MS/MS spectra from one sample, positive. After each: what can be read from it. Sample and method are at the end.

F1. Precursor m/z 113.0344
• 53.939;11
• 67.054;12
• 70.029;281 <C3H4NO+>
• 70.065;53
• 71.068;68
• 71.929;36
• 71.940;175
• 72.937;16
• 89.951;42
• 90.948;15
• 95.013;11
• 95.024;22 <C4H3N2O+>
• 96.008;164 <C4H2NO2+>
• 96.081;9
• 113.034;1000 <C4H5N2O2+ (precursor)>
What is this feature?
Likely formula C4H4N2O2 ([M+H]+, ion C4H5N2O2+). Elutes at 161 s.
Chance of each structure for C4H4N2O2 [M+H]+: 0.49 Uracil, O=c1cc[nH]c(=O)[nH]1; 0.51 something else

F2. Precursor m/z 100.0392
• 54.034;67 <C3H4N+>
• 55.018;194 <C3H3O+>
• 55.038;38
• 55.055;132
• 56.050;104 <C3H6N+>
• 57.935;42
• 58.065;56
• 59.049;44
• 71.060;76
• 72.044;1000 <C3H6NO+>
• 72.064;159
• 72.081;134
• 82.029;171 <C4H4NO+>
• 82.065;66
• 83.013;195 <C4H3O2+>
• 83.032;86
• 83.086;46
• 88.004;47
• 89.002;68
• 90.948;34
• 97.009;95
• 98.007;81
• 100.039;669 <C4H6NO2+ (precursor)>
Annotation?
Likely formula C4H5NO2 ([M+H]+, ion C4H6NO2+). Elutes at 161 s.
Chance of each structure for C4H5NO2 [M+H]+: 0.16 Succinimide, O=C1CCC(=O)N1; 0.12 5-iminooxolan-2-one, N=C1CCC(=O)O1; 0.72 something else

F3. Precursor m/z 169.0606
• 55.935;185
• 70.065;43 <C4H8N+>
• 71.060;47 <C3H7N2+>
• 72.937;40
• 88.968;103
• 90.948;56
• 99.055;1000 <C4H7N2O+>
• 114.055;39
• 127.050;361 <C5H7N2O2+>
• 128.951;510
• 146.961;448
• 169.061;354 <C7H9N2O3+ (precursor)>
What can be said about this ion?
The ion is C7H9N2O3+. Elutes at 162 s.
Chance of each structure for C7H10N2O4 [M+H-H2O]+: 0.49 aspartyl-alanyl-diketopiperazine, CC1NC(=O)C(CC(=O)O)NC1=O; 0.04 2-(1-formyl-3-oxopiperazin-2-yl)acetic acid, O=CN1CCNC(=O)C1CC(=O)O; 0.47 something else

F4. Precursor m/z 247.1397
• 60.056;14
• 70.065;44 <C4H8N+>
• 90.055;16 <C3H8NO2+>
• 112.087;38 <C5H10N3+>
• 113.071;22 <C5H9N2O+>
• 114.055;21
• 115.087;45 <C5H11N2O+>
• 116.070;40 <C5H10NO2+>
• 130.097;7 <C5H12N3O+>
• 142.086;16 <C7H12NO2+>
• 144.102;13 <C7H14NO2+>
• 157.108;7 <C6H13N4O+>
• 158.092;24 <C6H12N3O2+>
• 165.041;7
• 167.056;8
• 169.097;7 <C8H13N2O2+>
• 175.119;199 <C6H15N4O2+>
• 187.108;75 <C8H15N2O3+>
• 188.092;201 <C8H14NO4+>
• 212.103;12 <C9H14N3O3+>
• 213.087;13
• 229.129;18 <C9H17N4O3+>
• 230.113;30 <C9H16N3O4+>
• 247.140;1000 <C9H19N4O4+ (precursor)>
What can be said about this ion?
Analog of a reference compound (CCC(=O)NC(CCCN=C(N)N)C(=O)O); mass difference +15.9949, +O. (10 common, 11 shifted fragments) So [M+H]+ of C9H18N4O4. Reads as an extra oxygen (hydroxylated or oxidized form). The formula is firmer than the structure. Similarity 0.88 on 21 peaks. Elutes at 162 s.

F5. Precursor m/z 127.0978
• 53.039;54
• 53.939;119
• 55.018;56
• 57.935;53
• 68.050;84 <C4H6N+>
• 71.049;79
• 81.033;72
• 85.076;1000 <C4H9N2+>
• 99.044;94
• 109.028;71
• 110.024;36
• 110.071;419 <C5H8N3+>
• 116.972;40
• 127.098;714 <C5H11N4+ (precursor)>
Which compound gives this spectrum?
Likely formula C5H10N4 ([M+H]+, ion C5H11N4+). Elutes at 163 s.
Chance of each structure for C5H10N4 [M+H]+: 0.32 2-(3-cyanopropyl)guanidine, N#CCCCN=C(N)N; 0.06 N=C(N)N1CCCC1=N (in silico); 0.04 5-methyl-4,5-dihydropyrimidine-2,6-diamine, CC1CN=C(N)N=C1N; 0.58 something else

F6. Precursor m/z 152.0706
• 59.073;27
• 90.948;31
• 92.900;81
• 106.065;34 <C7H8N+>
• 107.049;86 <C7H7O+>
• 107.951;26
• 107.960;47
• 108.961;52
• 110.060;545 <C6H8NO+>
• 115.990;432
• 123.972;295
• 124.039;28 <C6H6NO2+>
• 124.075;29 <C7H10NO+>
• 125.961;70
• 133.928;32
• 134.060;309 <C8H8NO+>
• 135.044;51 <C8H7O2+>
• 152.071;1000 <C8H10NO2+ (precursor)>
Identity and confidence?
Likely formula C8H9NO2 ([M+H]+, ion C8H10NO2+). Elutes at 165 s.
Chance of each structure for C8H9NO2 [M+H]+: 0.22 Acetaminophen, CC(=O)Nc1ccc(O)cc1; 0.11 1-(5-amino-2-hydroxyphenyl)ethanone, CC(=O)c1cc(N)ccc1O; 0.05 1-(4-amino-2-hydroxyphenyl)ethanone, CC(=O)c1ccc(N)cc1O; 0.05 1-(2-amino-3-hydroxyphenyl)ethanone, CC(=O)c1cccc(O)c1N; 0.57 something else

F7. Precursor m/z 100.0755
• 54.034;35 <C3H4N+>
• 54.042;17
• 55.018;72 <C3H3O+>
• 55.055;135 <C4H7+>
• 56.050;79 <C3H6N+>
• 56.965;23
• 57.935;69
• 58.065;31 <C3H8N+>
• 58.998;75
• 59.049;46 <C3H7O+>
• 72.044;323 <C3H6NO+>
• 72.064;54
• 72.081;128 <C4H10N+>
• 72.937;20
• 77.008;49
• 82.014;44
• 82.029;58
• 82.065;70 <C5H8N+>
• 82.073;26
• 83.013;38
• 83.032;35
• 83.086;36
• 88.004;31
• 89.002;17
• 93.956;19
• 97.010;61
• 98.007;42
• 100.076;1000 <C5H10NO+ (precursor)>
What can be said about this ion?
The ion is C5H10NO+. Elutes at 168 s.

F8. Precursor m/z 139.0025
• 55.018;53 <C3H3O+>
• 68.997;1000 <C3HO2+>
• 72.937;47
• 90.948;39
• 111.008;612 <C5H3O3+>
• 113.964;62
• 115.970;59
• 116.972;34
• 121.029;183
• 121.042;48
• 122.026;34
• 129.018;49
• 131.974;45
• 139.003;59 <C6H3O4+ (precursor)>
Best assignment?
The ion is C6H3O4+. This ion alone may not settle the call. Elutes at 169 s.

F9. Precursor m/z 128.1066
• 55.055;134 <C4H7+>
• 55.935;163
• 57.045;94
• 69.070;43 <C5H9+>
• 70.065;65 <C4H8N+>
• 71.073;67
• 72.045;39
• 80.049;34
• 82.014;38
• 82.065;1000 <C5H8N+>
• 83.085;59 <C6H11+>
• 85.076;37
• 86.060;38
• 86.079;54
• 86.993;123
• 88.969;35
• 93.070;69 <C7H9+>
• 95.073;41
• 100.024;345
• 100.076;192 <C5H10NO+>
• 105.003;354
• 108.081;77
• 110.060;64
• 110.097;192 <C7H12N+>
• 116.972;40
• 118.035;205
• 123.014;134
• 128.107;443 <C7H14NO+ (precursor)>
What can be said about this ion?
The ion is C7H14NO+. Elutes at 178 s.
Chance of each structure for C7H13NO [M+H]+: 0.11 3-imino-5-methylhexan-2-one, CC(=O)C(=N)CC(C)C; 0.03 1-(pyrrolidin-1-yl)propan-2-one, CC(=O)CN1CCCC1; 0.86 something else

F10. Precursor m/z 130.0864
• 55.935;102
• 56.050;79 <C3H6N+>
• 56.935;61
• 63.995;40
• 65.992;39
• 70.065;122 <C4H8N+>
• 70.942;94
• 71.929;46
• 72.937;46
• 84.044;759 <C4H6NO+>
• 84.081;1000 <C5H10N+>
• 86.006;33
• 88.076;31
• 88.908;37
• 88.952;66
• 89.940;44
• 97.008;402
• 102.022;65
• 107.001;83
• 107.950;36
• 111.968;99
• 112.076;56 <C6H10NO+>
• 120.024;56
• 125.961;83
• 130.086;446 <C6H12NO2+ (precursor)>
Annotation?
The ion is C6H12NO2+. Class: Carboxylic acids and derivatives. Elutes at 180 s.

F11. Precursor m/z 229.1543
• 58.065;6
• 60.081;11 <C3H10N+>
• 70.065;15 <C4H8N+>
• 100.076;154 <C5H10NO+>
• 116.966;7
• 142.086;31 <C7H12NO2+>
• 144.961;41
• 169.133;103 <C9H17N2O+>
• 170.081;6 <C8H12NO3+>
• 187.008;12
• 229.155;1000 <C11H21N2O3+ (precursor)>
Annotation?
The ion is C11H21N2O3+. Elutes at 184 s.
Chance of each structure: 0.09 Tmap, CC(C(=O)N1CCCC1C(=O)[O-])[N+](C)(C)C as [M]+; 0.06 C[N+](C)(C)CC(=O)N1CCCC1CC(=O)O as [M]+ (in silico); 0.85 something else

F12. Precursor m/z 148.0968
• 56.050;178 <C3H6N+>
• 58.065;334 <C3H8N+>
• 74.024;66 <C2H4NO2+>
• 74.060;158 <C3H8NO+>
• 84.044;1000 <C4H6NO+>
• 85.028;36
• 90.948;40
• 97.008;81
• 102.055;400 <C4H8NO2+>
• 102.091;387 <C5H12NO+>
• 125.961;38
• 130.029;131
• 130.050;837
• 148.097;106 <C6H14NO3+ (precursor)>
Best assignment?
The ion is C6H14NO3+. Class: Carboxylic acids and derivatives. Elutes at 194 s.

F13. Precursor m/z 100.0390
• 55.018;95 <C3H3O+>
• 55.055;213
• 56.050;194 <C3H6N+>
• 57.935;173
• 58.065;83
• 58.943;107
• 58.998;107
• 59.049;48
• 72.044;1000 <C3H6NO+>
• 72.081;152
• 72.937;43
• 75.946;36
• 77.008;143
• 82.014;72
• 82.029;60 <C4H4NO+>
• 82.037;35
• 82.065;70
• 83.013;61 <C4H3O2+>
• 83.069;37
• 83.085;86
• 93.956;43
• 97.010;36
• 100.039;642 <C4H6NO2+ (precursor)>
Which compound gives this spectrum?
The ion is C4H6NO2+. Elutes at 211 s.
Chance of each structure for C4H5NO2 [M+H]+: 0.11 Succinimide, O=C1CCC(=O)N1; 0.89 something else

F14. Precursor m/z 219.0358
• 56.934;40
• 87.019;906 <C2H3N2O2+>
• 88.003;46 <C2H2NO3+>
• 90.019;674 <C2H4NO3+>
• 122.866;50
• 130.025;1000 <C3H4N3O3+>
• 133.024;116 <C3H5N2O4+>
• 159.003;93 <C4H3N2O5+>
• 162.887;50
• 171.217;46
• 175.018;45
• 176.030;159 <C4H6N3O5+>
• 202.009;56 <C5H4N3O6+>
Annotation?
Likely formula C5H6N4O6 ([M+H]+, ion C5H7N4O6+). Class: Carboxylic acids and derivatives. Elutes at 217 s.
Chance of each structure for C5H6N4O6 [M+H]+: 0.14 NC(=O)NC(=O)NC(=O)NC(=O)C(=O)O (in silico); 0.86 something else

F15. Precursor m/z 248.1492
• 60.081;113 <C3H10N+>
• 77.073;25
• 85.028;564 <C4H5O2+>
• 102.928;24
• 103.039;114 <C4H7O3+>
• 112.909;24
• 131.956;23
• 145.050;49 <C6H9O4+>
• 189.076;180 <C8H13O5+>
• 248.149;1000 <C11H22NO5+ (precursor)>
Annotation?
acylcarnitine; CAR 4:0;O; C11H21NO5; [M+H]+. Elutes at 217 s.

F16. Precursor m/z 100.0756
• 55.018;20 <C3H3O+>
• 55.054;91 <C4H7+>
• 56.050;85 <C3H6N+>
• 57.932;21
• 57.935;109
• 58.065;311 <C3H8N+>
• 58.906;17
• 58.943;52
• 58.998;68
• 59.050;35 <C3H7O+>
• 72.044;147 <C3H6NO+>
• 72.081;103 <C4H10N+>
• 75.945;40
• 77.008;44
• 82.014;44
• 82.065;37 <C5H8N+>
• 83.068;23
• 83.085;49
• 89.002;27
• 93.956;39
• 100.076;1000 <C5H10NO+ (precursor)>
Best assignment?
The ion is C5H10NO+. Elutes at 227 s.

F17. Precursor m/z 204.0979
• 56.036;30
• 60.045;216 <C2H6NO+>
• 85.029;62 <C4H5O2+>
• 89.952;48
• 90.055;61 <C3H8NO2+>
• 114.067;46 <C4H8N3O+>
• 132.077;925 <C4H10N3O2+>
• 154.811;39
• 162.076;225 <C6H12NO4+>
• 175.984;45
• 182.138;34
• 185.926;51
• 199.233;34
• 204.098;1000 <C7H14N3O4+ (precursor)>
Which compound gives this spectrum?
Likely formula C7H13N3O4 ([M+H]+, ion C7H14N3O4+). Class: Carboxylic acids and derivatives. Elutes at 232 s.
Chance of each structure for C7H13N3O4 [M+H]+: 0.45 2-[2-[carbamimidoyl(methyl)amino]acetyl]oxypropanoic acid, CC(OC(=O)CN(C)C(=N)N)C(=O)O; 0.04 [2-[carbamimidoyl(methyl)amino]acetyl] 2-hydroxypropanoate, CC(O)C(=O)OC(=O)CN(C)C(=N)N; 0.51 something else

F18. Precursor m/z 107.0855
• 57.067;43
• 65.039;85 <C5H5+>
• 68.002;45
• 70.914;46
• 78.997;65
• 79.054;385 <C6H7+>
• 91.054;718 <C7H7+>
• 92.080;64
• 95.049;97
• 97.008;439
• 105.070;319
• 107.085;1000 <C8H11+ (precursor)>
Which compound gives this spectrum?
The ion is C8H11+. Elutes at 233 s.
Chance of each structure for C8H12O [M+H-H2O]+: 0.07 2,5-dimethylcyclohexa-2,4-dien-1-ol, CC1=CC=C(C)C(O)C1; 0.06 1,5-dimethylcyclohexa-2,4-dien-1-ol, CC1=CC=CC(C)(O)C1; 0.05 1,4-dimethylcyclohexa-2,4-dien-1-ol, CC1=CCC(C)(O)C=C1; 0.82 something else

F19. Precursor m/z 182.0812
• 116.966;126
• 119.049;141 <C8H7O+>
• 123.044;280 <C7H7O2+>
• 136.076;1000 <C8H10NO+>
• 139.982;260
• 147.044;165 <C9H7O2+>
• 156.997;35
• 158.974;82
• 163.940;33
• 165.055;499 <C9H9O3+>
• 176.984;77
• 182.080;65 <C9H12NO3+ (precursor)>
Annotation?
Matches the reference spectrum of Tyrosine. Formula C9H11NO3, ion [M+H]+, structure NC(Cc1ccc(O)cc1)C(=O)O. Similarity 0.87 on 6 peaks. Elutes at 257 s.

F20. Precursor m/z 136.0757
• 55.935;150
• 72.937;61
• 90.948;91
• 91.054;1000 <C7H7+>
• 107.950;36
• 109.065;40
• 118.065;66 <C8H8N+>
• 119.049;639 <C8H7O+>
• 125.961;65
• 136.076;945 <C8H10NO+ (precursor)>
What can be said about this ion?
The ion is C8H10NO+. Possibly formed in the source. Elutes at 258 s.

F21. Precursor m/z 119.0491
• 56.943;36
• 59.930;311
• 65.039;45 <C5H5+>
• 72.937;64
• 90.948;111
• 91.054;1000 <C7H7+>
• 116.966;56
• 119.049;387 <C8H7O+ (precursor)>
What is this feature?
The ion is C8H7O+. Possibly formed in the source. Elutes at 259 s.

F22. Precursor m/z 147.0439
• 91.054;142 <C7H7+>
• 103.054;60 <C8H7+>
• 119.049;1000 <C8H7O+>
• 128.951;109
• 147.044;375 <C9H7O2+ (precursor)>
Best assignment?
The ion is C9H7O2+. Possibly formed in the source. Elutes at 261 s.

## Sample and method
Organism or sample type: Homo sapiens
Material: serum
Method: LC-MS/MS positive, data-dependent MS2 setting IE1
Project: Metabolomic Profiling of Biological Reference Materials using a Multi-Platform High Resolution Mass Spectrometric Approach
Keywords: Metabolomics, Biofluid
Repository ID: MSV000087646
